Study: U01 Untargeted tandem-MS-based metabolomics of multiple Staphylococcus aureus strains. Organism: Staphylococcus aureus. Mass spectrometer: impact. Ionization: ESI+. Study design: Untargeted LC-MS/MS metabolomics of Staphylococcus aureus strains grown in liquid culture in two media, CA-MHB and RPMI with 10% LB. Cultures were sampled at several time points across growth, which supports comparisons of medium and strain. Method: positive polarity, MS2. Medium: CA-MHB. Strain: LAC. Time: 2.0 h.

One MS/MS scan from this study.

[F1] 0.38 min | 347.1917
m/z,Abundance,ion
84.044,15,C4H6NO+
86.095,35,C5H12N+
106.048,36,
130.048,28,
131.116,33,C6H15N2O+
135.029,23,
152.056,95,
152.103,11,C4H14N3O3+
171.074,11,C7H11N2O3+
198.085,12,C8H12N3O3+
199.072,19,C8H11N2O4+
208.096,29,C11H14NO3+
215.139,14,C10H19N2O3+
216.097,100,C8H14N3O4+
217.083,65,C8H13N2O5+
218.088,13,
225.122,10,C11H17N2O3+
234.110,23,

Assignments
F1 (347.1917): Ion C14H27N4O6+, likely [M+H]+ of C14H26N4O6; structure open.
Chance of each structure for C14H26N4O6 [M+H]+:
Ile-Gln-Ser, CCC(C)C(N)C(=O)NC(CCC(N)=O)C(=O)NC(CO)C(=O)O (7%)
Leu-Gln-Ser, CC(C)CC(N)C(=O)NC(CCC(N)=O)C(=O)NC(CO)C(=O)O (5%)
not listed (88%)
